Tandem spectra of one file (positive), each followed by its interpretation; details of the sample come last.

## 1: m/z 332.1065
(72.081,8.4) C4H10N+; (86.097,10.1) C5H12N+; (123.068,4.9); (135.055,36.4) C7H7N2O+ loss of C9H11NO2S; (138.091,16.9) C8H12NO+ loss of C8H6N2O2S
(152.071,7.0) C8H10NO2+ loss of C8H8N2OS; (166.086,6.5) C9H12NO2+ loss of C7H6N2OS; (167.094,6.8); (173.129,5.8); (198.059,100.0) C9H12NO2S+ loss of C7H6N2O
(299.126,17.3) C16H17N3O3+•; (332.106,67.4) C16H18N3O3S+ (precursor)
Result: Likely formula C16H17N3O3S ([M+H]+, ion C16H18N3O3S+). Estimated probability 0.97. It comes off at 2.2 min.
Candidates for C16H17N3O3S [M+H]+, with the chance of each: 0.15 COc1c(CO)cnc(CSc2nc3ccc(O)cc3[nH]2)c1C (in silico); 0.08 COc1c(C)cnc(CSc2nc3ccc(O)cc3[nH]2)c1OC; 0.77 something else

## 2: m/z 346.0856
(56.050,7.6) C3H6N+; (70.066,38.2) C4H8N+; (72.082,10.4) C4H10N+; (84.045,5.4) C4H6NO+; (84.081,9.9) C5H10N+
(86.097,59.6); (104.053,16.0) C4H10NS+; (129.102,9.8); (135.056,100.0) C7H7N2O+; (150.055,7.6) C8H8NO2+ loss of C8H8N2O2S
(163.063,6.9); (166.020,10.2) C7H6N2OS+•; (186.125,15.8); (199.181,17.9); (212.038,77.5) C9H10NO3S+ loss of C7H6N2O
(215.139,56.5); (313.105,28.9); (346.086,91.7) C16H16N3O4S+ (precursor)
Result: Likely formula C16H15N3O4S ([M+H]+, ion C16H16N3O4S+). Likely class: Benzimidazoles. Estimated probability 0.90. It comes off at 1.9 min.

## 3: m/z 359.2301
(70.066,10.4) C4H8N+; (72.081,43.5) C4H10N+; (83.061,11.2) C4H7N2+; (84.045,25.2) C4H6NO+; (84.081,6.8) C5H10N+
(86.097,100.0) C5H12N+; (101.071,7.1) C4H9N2O+; (118.087,33.7) C5H12NO2+; (129.066,9.9) C5H9N2O2+; (129.102,11.5) C6H13N2O+
(130.050,24.9) C5H8NO3+; (132.102,16.7) C6H14NO2+; (143.118,10.0) C7H15N2O+; (147.076,21.4) C5H11N2O3+; (157.097,6.3) C7H13N2O2+
(171.112,5.6); (182.129,15.4) C9H16N3O+ loss of C7H15NO4; (183.113,13.9) C9H15N2O2+ loss of C7H16N2O3; (196.145,30.8) C10H18N3O+ loss of C6H13NO4; (197.129,24.2) C10H17N2O2+ loss of C6H14N2O3
(200.140,5.3) C9H18N3O2+ loss of C7H13NO3; (203.139,12.8) C9H19N2O3+ loss of C7H12N2O2; (210.124,5.7) C10H16N3O2+ loss of C6H15NO3; (214.156,11.2) C10H20N3O2+ loss of C6H11NO3; (224.139,11.2)
(227.115,10.7) C9H15N4O3+ loss of C7H16O2; (242.150,4.9) C11H20N3O3+ loss of C5H11NO2; (341.218,19.8) C16H29N4O4+ loss of H2O
Result: Likely formula C16H30N4O5 ([M+H]+, ion C16H31N4O5+). Estimated probability 0.95. It comes off at 1.9 min.
Candidates for C16H30N4O5 [M+H]+, with the chance of each: 0.12 Gln-Leu-Val, CC(C)CC(NC(=O)C(N)CCC(N)=O)C(=O)NC(C(=O)O)C(C)C; 0.08 Gln-Ile-Val, CCC(C)C(NC(=O)C(N)CCC(N)=O)C(=O)NC(C(=O)O)C(C)C; 0.80 something else

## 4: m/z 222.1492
(55.055,9.8) C4H7+ loss of C9H13NO2; (58.066,5.4) C3H8N+ loss of C10H12O2; (78.065,3.2); (83.050,5.5) C5H7O+ loss of C8H13NO; (93.960,2.9)
(101.061,10.9) C5H9O2+ loss of C8H11N; (119.050,3.8) C8H7O+ loss of C5H13NO; (122.097,50.0) C8H12N+ loss of C5H8O2; (176.071,5.7); (178.124,5.0) C11H16NO+ loss of C2H4O
(222.149,100.0) C13H20NO2+ (precursor)
Result: Composition C13H20NO2+; not identified further. Estimated probability 1.00. It comes off at 1.1 min.
Candidates for C13H20NO2 [M]+, with the chance of each: 0.14 Cc1cc(C)[n+](CCCCC(=O)O)c(C)c1 (in silico); 0.86 something else

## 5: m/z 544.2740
(70.066,30.5) C4H8N+; (72.081,17.9) C4H10N+; (84.082,8.3) C5H10N+; (86.097,24.0) C5H12N+; (87.056,7.5) C3H7N2O+
(102.056,5.7) C4H8NO2+; (116.092,5.4); (129.102,6.0) C6H13N2O+; (136.076,7.1) C8H10NO+; (151.048,10.2) C5H8N2NaO2+
(152.031,9.2); (156.077,6.5) C6H10N3O2+; (158.058,7.1) C8H9NNaO+; (169.059,13.9) C5H10N2NaO3+; (171.113,6.9) C8H15N2O2+
(200.140,9.0) C9H18N3O2+; (217.886,6.4); (317.147,20.4); (370.210,18.8); (416.217,21.3) C20H31N3NaO5+ loss of C5H8N2O2
(499.251,20.1); (544.276,100.0) C25H39N5NaO7+ (precursor)
Result: Likely formula C25H39N5O7 ([M+Na]+, ion C25H39N5NaO7+). Likely class: Polypeptides. This ion alone may not settle the call. Estimated probability 0.93. It comes off at 2.2 min.

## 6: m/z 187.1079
(55.055,4.2) C4H7+ loss of C4H8N2O3; (60.045,39.7) C2H6NO+ loss of C6H9NO2; (70.066,15.3) C4H8N+ loss of C4H7NO3; (72.081,97.8) C4H10N+ loss of C4H5NO3; (86.097,6.8) C5H12N+ loss of C3H3NO3
(87.056,34.1) C3H7N2O+ loss of C5H8O2; (101.071,4.9) C4H9N2O+ loss of C4H6O2; (114.092,42.5) C6H12NO+ loss of C2H3NO2; (159.113,100.0) C7H15N2O2+ loss of CO
Result: Composition C8H15N2O3+; not identified further. Estimated probability 1.00. It comes off at 1.9 min.
Candidates for C8H14N2O3 [M+H]+, with the chance of each: 0.33 3-(hydroxymethyl)-6-propan-2-ylpiperazine-2,5-dione, CC(C)C1NC(=O)C(CO)NC1=O; 0.67 something else

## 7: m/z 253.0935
(84.081,4.7) C5H10N+ loss of C5H3N3O4; (150.067,6.6) C7H8N3O+ loss of C3H5NO3; (207.088,100.0) C9H11N4O2+ loss of CH2O2; (235.109,4.4); (235.145,15.6)
(236.091,4.1); (253.094,64.2) C10H13N4O4+ (precursor)
Result: Likely formula C10H12N4O4 ([M+H]+, ion C10H13N4O4+). Estimated probability 0.93. It comes off at 1.6 min.
Candidates for C10H12N4O4 [M+H]+, with the chance of each: 0.14 2-(1,3,7-trimethyl-2,6-dioxopurin-8-yl)acetic acid, Cn1c(=O)c2c(nc(CC(=O)O)n2C)n(C)c1=O; 0.04 2-(1,3,9-trimethyl-2,6-dioxopurin-8-yl)acetic acid, Cn1c(=O)c2nc(CC(=O)O)n(C)c2n(C)c1=O; 0.04 CC(C(=O)O)c1nc2c([nH]1)c(=O)n(C)c(=O)n2C (in silico); 0.78 something else

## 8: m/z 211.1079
(101.060,5.6) C5H9O2+ loss of C5H6N2O; (106.065,6.5) C7H8N+ loss of C3H7NO3; (150.092,100.0) C9H12NO+ loss of CH3NO2; (168.102,27.1) C9H14NO2+ loss of HNCO; (169.070,4.7)
(176.071,27.2) C10H10NO2+ loss of H2O + NH3; (193.098,9.5) C10H13N2O2+ loss of H2O; (194.081,18.0) C10H12NO3+ loss of NH3; (211.108,17.2) C10H15N2O3+ (precursor)
Result: Likely formula C10H14N2O3 ([M+H]+, ion C10H15N2O3+). Estimated probability 0.97. It comes off at 1.8 min.
Candidates for C10H14N2O3 [M+H]+, with the chance of each: 0.10 NC(=O)c1ccn(CCCCC(=O)O)c1 (in silico); 0.90 something else

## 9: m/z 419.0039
(70.066,2.7); (72.081,5.9); (85.029,2.4) C4H5O2+; (86.097,3.8); (203.008,2.5) C6H9ClNaO4+
(221.019,42.6) C6H11ClNaO5+ loss of C6H8Cl2O3; (238.985,46.2) C6H10Cl2NaO4+ loss of C6H9ClO4; (419.004,100.0) C12H19Cl3NaO8+ (precursor)
Result: Level 2: Sucralose | C12H19Cl3O8 | [M+Na]+ | OCC1OC(OC2(CCl)OC(CCl)C(O)C2O)C(O)C(O)C1Cl Isomers are not excluded. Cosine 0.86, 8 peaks. It comes off at 2.2 min.

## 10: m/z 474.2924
(70.066,9.4) C4H8N+; (72.081,7.9) C4H10N+; (84.045,5.9) C4H6NO+; (84.082,5.7) C5H10N+; (86.097,100.0) C5H12N+
(129.102,8.5) C6H13N2O+; (130.050,22.0) C5H8NO3+; (147.077,63.8) C5H11N2O3+; (187.144,15.2) C9H19N2O2+; (197.128,12.9) C10H17N2O2+
(201.124,4.8) C9H17N2O3+; (215.140,11.6) C10H19N2O3+; (260.161,31.7) C11H22N3O4+; (310.213,8.7) C16H28N3O3+ loss of C5H12N2O4
Result: Likely formula C21H39N5O7 ([M+H]+, ion C21H40N5O7+). Estimated probability 0.99. It comes off at 2.1 min.

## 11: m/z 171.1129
(72.045,4.4) C3H6NO+ loss of C5H9NO; (72.081,100.0) C4H10N+ loss of C4H5NO2; (86.097,92.3) C5H12N+ loss of C3H3NO2; (89.072,6.3) C3H9N2O+ loss of C5H6O; (143.118,44.3) C7H15N2O+ loss of CO
Result: Composition C8H15N2O2+; not identified further. Estimated probability 1.00. It comes off at 2.0 min.
Candidates, with the chance of each: 0.30 Gly-Ile, CCC(C)C(NC(=O)CN)C(=O)O as [M+H-H2O]+; 0.07 CCC(C)C1NC(=O)CNC1=O as [M+H]+; 0.03 Gly-Leu, CC(C)CC(NC(=O)CN)C(=O)O as [M+H-H2O]+; 0.60 something else

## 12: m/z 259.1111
(55.055,4.3) C4H7+; (72.081,97.8) C4H10N+ loss of C7H9NO3S; (73.012,5.2) C3H5S+ loss of C8H14N2O3; (100.022,6.3) C4H6NS+ loss of C7H13NO3; (114.092,67.4) C6H12NO+ loss of C5H7NO2S
(141.103,5.5) C7H13N2O+ loss of C4H6O2S; (146.027,29.8) C5H8NO2S+ loss of C6H11NO; (154.069,24.0) C8H12NS+ loss of C3H7NO3; (167.118,5.2) C9H15N2O+ loss of C2H4O2S; (200.074,7.3) C9H14NO2S+ loss of C2H5NO
(213.106,16.1) C10H17N2OS+ loss of CH2O2; (217.101,41.7) C9H17N2O2S+ loss of C2H2O; (241.100,24.2) C11H17N2O2S+ loss of H2O; (259.111,100.0) C11H19N2O3S+ (precursor)
Result: Composition C11H19N2O3S+; not identified further. Estimated probability 1.00. It comes off at 2.2 min.

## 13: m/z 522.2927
(70.066,4.2) C4H8N+; (72.081,36.6) C4H10N+; (84.045,5.9) C4H6NO+; (86.097,34.5) C5H12N+; (129.103,4.9) C6H13N2O+
(130.050,28.7) C5H8NO3+; (136.076,69.8) C8H10NO+; (147.076,100.0) C5H11N2O3+; (229.118,8.7) C10H17N2O4+; (246.145,81.2) C10H20N3O4+
(249.160,74.9) C14H21N2O2+; (277.155,49.2) C15H21N2O3+; (376.225,6.6)
Result: Likely formula C25H39N5O7 ([M+H]+, ion C25H40N5O7+). Likely class: Polypeptides. Estimated probability 1.00. It comes off at 2.2 min.

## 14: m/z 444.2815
(70.066,33.3) C4H8N+; (72.082,100.0) C4H10N+; (84.045,17.4) C4H6NO+; (84.081,22.1) C5H10N+; (86.097,60.1) C5H12N+
(87.056,4.7) C3H7N2O+; (101.072,4.8) C4H9N2O+; (102.055,9.6) C4H8NO2+; (110.072,5.2) C5H8N3+; (120.081,8.9) C8H10N+
(129.066,5.2) C5H9N2O2+; (129.102,70.9) C6H13N2O+; (136.076,8.1) C8H10NO+; (143.118,30.4) C7H15N2O+; (157.097,55.7) C7H13N2O2+
(171.113,11.2) C8H15N2O2+; (171.149,4.3) C9H19N2O+; (183.113,14.0) C9H15N2O2+; (197.128,6.8) C10H17N2O2+; (200.140,5.3) C9H18N3O2+
(215.139,4.3) C10H19N2O3+; (217.155,13.3) C10H21N2O3+; (228.134,72.9) C10H18N3O3+; (229.155,7.0) C11H21N2O3+; (282.182,4.5) C14H24N3O3+ loss of C6H14N2O3
(299.206,15.5); (309.167,7.0); (327.202,12.9) C15H27N4O4+ loss of C5H11NO2
Result: Likely formula C20H37N5O6 ([M+H]+, ion C20H38N5O6+). Estimated probability 0.94. It comes off at 2.3 min.

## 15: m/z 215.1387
(70.066,100.0) C4H8N+ loss of C6H11NO3; (72.082,18.8) C4H10N+ loss of C6H9NO3; (74.061,7.6) C3H8NO+ loss of C7H11NO2; (86.097,14.1) C5H12N+ loss of C5H7NO3; (101.071,8.4) C4H9N2O+ loss of C6H10O2
(127.087,9.0) C6H11N2O+ loss of C4H8O2; (142.087,8.3) C7H12NO2+ loss of C3H7NO; (169.076,12.3); (187.108,13.9) C8H15N2O3+ loss of C2H4; (187.144,14.0) C9H19N2O2+ loss of CO
(215.140,22.0) C10H19N2O3+ (precursor)
Result: Likely formula C10H18N2O3 ([M+H]+, ion C10H19N2O3+). Estimated probability 0.93. It comes off at 2.0 min.

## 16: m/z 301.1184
(70.066,5.7) C4H8N+; (72.082,5.2) C4H10N+; (84.081,8.8) C5H10N+; (86.097,26.4); (108.045,6.9) C6H6NO+ loss of C10H11NO3
(129.102,7.3); (130.086,6.7) C6H12NO2+ loss of C10H5NO2; (199.086,5.3); (200.071,42.7) C12H10NO2+ loss of C4H7NO2; (217.097,38.4) C12H13N2O2+ loss of C4H4O2
(231.113,4.8) C13H15N2O2+ loss of C3H2O2; (241.097,21.9) C14H13N2O2+ loss of C2H4O2; (242.081,10.3) C14H12NO3+ loss of C2H5NO; (259.108,100.0) C14H15N2O3+ loss of C2H2O; (283.108,33.0) C16H15N2O3+ loss of H2O
(301.118,76.7) C16H17N2O4+ (precursor)
Result: Likely formula C16H16N2O4 ([M+H]+, ion C16H17N2O4+). Estimated probability 0.96. It comes off at 2.2 min.
Candidates for C16H16N2O4 [M+H]+, with the chance of each: 0.27 CC(=O)Nc1ccc(O)c(-c2cc(NC(C)=O)ccc2O)c1; 0.15 CC(=O)Nc1cc(-c2ccc(O)c(NC(C)=O)c2)ccc1O; 0.05 CC(=O)c1ccc(O)c(-c2cc(C(C)=O)c(N)c(N)c2O)c1; 0.53 something else

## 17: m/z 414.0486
(57.034,7.0) C3H5O+; (70.066,13.9); (72.082,6.9); (81.034,5.0) C5H5O+; (84.045,4.4)
(84.082,6.5); (85.029,69.8) C4H5O2+; (86.097,9.1); (121.005,17.9) C4H6ClO2+; (127.039,4.1) C6H7O3+
(129.102,4.4); (145.005,7.7) C6H6ClO2+; (162.032,6.6) C6H9ClNO2+; (163.016,18.9) C6H8ClO3+; (180.982,26.1) C6H7Cl2O2+
(181.026,7.6) C6H10ClO4+; (198.053,4.5) C6H13ClNO4+; (198.993,100.0) C6H9Cl2O3+; (216.019,10.2) C6H12Cl2NO3+ loss of C6H11ClO5; (216.063,6.5)
(234.030,5.7) C6H14Cl2NO4+ loss of C6H9ClO4
Result: Composition C12H23Cl3NO8+; not identified further. Estimated probability 1.00. It comes off at 2.2 min.

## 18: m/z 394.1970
(70.066,16.4) C4H8N+; (72.082,8.8) C4H10N+; (84.045,7.3) C4H6NO+; (84.082,11.0) C5H10N+; (86.097,100.0) C5H12N+
(102.055,4.3) C4H8NO2+; (111.045,4.2) C6H7O2+; (120.081,95.4) C8H10N+; (129.102,9.7) C6H13N2O+; (130.050,9.1) C5H8NO3+
(136.076,4.6) C8H10NO+; (147.076,6.6) C5H11N2O3+; (204.066,4.1) C11H10NO3+ loss of C8H18N2O3; (233.165,70.7) C14H21N2O+ loss of C5H7NO5; (247.130,8.5) C10H19N2O5+ loss of C9H9NO
(261.158,8.9); (336.797,4.1)
Result: Likely formula C19H27N3O6 ([M+H]+, ion C19H28N3O6+). Estimated probability 0.97. It comes off at 2.0 min.
Candidates for C19H27N3O6 [M+H]+, with the chance of each: 0.51 Ile-Phe-Asp, CCC(C)C(N)C(=O)NC(Cc1ccccc1)C(=O)NC(CC(=O)O)C(=O)O; 0.09 Leu-Phe-Asp, CC(C)CC(N)C(=O)NC(Cc1ccccc1)C(=O)NC(CC(=O)O)C(=O)O; 0.40 something else

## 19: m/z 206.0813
(122.060,13.2) C7H8NO+ loss of C4H4O2; (146.060,27.3) C9H8NO+ loss of C2H4O2; (164.071,100.0) C9H10NO2+ loss of C2H2O; (188.071,13.3) C11H10NO2+ loss of H2O; (206.081,17.3) C11H12NO3+ (precursor)
Result: Composition C11H12NO3+; not identified further. Estimated probability 0.99. It comes off at 2.2 min.

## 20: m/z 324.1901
(70.066,18.2) C4H8N+; (72.082,9.1) C4H10N+; (74.061,6.4) C3H8NO+; (84.045,7.6) C4H6NO+; (84.081,18.0) C5H10N+
(86.097,32.2) C5H12N+; (111.861,6.0); (120.081,8.8) C8H10N+; (129.103,11.8) C6H13N2O+ loss of C8H14NNaO3; (133.831,7.1)
(154.084,12.3) C6H13NNaO2+ loss of C8H14N2O2; (179.120,5.4); (211.105,66.2) C8H16N2NaO3+ loss of C6H11NO; (281.819,6.6); (324.189,100.0) C14H27N3NaO4+ (precursor)
Result: Likely formula C14H27N3O4 ([M+Na]+, ion C14H27N3NaO4+). Estimated probability 0.94. It comes off at 2.0 min.

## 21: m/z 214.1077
(108.081,4.6) C7H10N+ loss of C3H6O4; (111.081,5.2) C7H11O+ loss of C3H5NO3; (122.060,21.4) C7H8NO+ loss of C3H8O3; (125.097,17.7) C8H13O+ loss of C2H3NO3; (136.076,65.7) C8H10NO+ loss of C2H6O3
(137.060,11.2) C8H9O2+ loss of C2H7NO2; (151.076,7.5) C9H11O2+ loss of CH5NO2; (153.091,21.8) C9H13O2+ loss of CH3NO2; (154.087,5.2) C8H12NO2+ loss of C2H4O2; (164.071,100.0) C9H10NO2+ loss of CH6O2
(165.055,6.9) C9H9O3+ loss of CH7NO; (179.071,5.0) C10H11O3+ loss of H2O + NH3; (182.081,90.6) C9H12NO3+ loss of CH4O; (196.097,45.2) C10H14NO3+ loss of H2O; (214.108,65.9) C10H16NO4+ (precursor)
Result: Likely formula C10H15NO4 ([M+H]+, ion C10H16NO4+). Estimated probability 0.97. It comes off at 1.4 min.

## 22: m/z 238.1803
(52.025,5.0); (66.056,5.6); (84.045,6.4) C4H6NO+ loss of C10H18O; (84.081,10.5) C5H10N+ loss of C9H14O2; (105.031,6.8)
(164.974,6.7); (220.170,18.9) C14H22NO+ loss of H2O; (238.181,100.0) C14H24NO2+ (precursor)
Result: Composition C14H24NO2+; not identified further. Estimated probability 0.94. It comes off at 2.0 min.

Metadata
Organism or sample type: Homo sapiens
MS platform: Q Exactive
Study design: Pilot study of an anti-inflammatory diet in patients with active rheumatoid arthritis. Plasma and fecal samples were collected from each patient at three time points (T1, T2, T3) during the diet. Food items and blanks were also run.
Material: feces
Extract: methanol-water (1:1)
Clinical group: rheumatoid arthritis
Time: visit T3
Treatment: anti-inflammatory diet
Method: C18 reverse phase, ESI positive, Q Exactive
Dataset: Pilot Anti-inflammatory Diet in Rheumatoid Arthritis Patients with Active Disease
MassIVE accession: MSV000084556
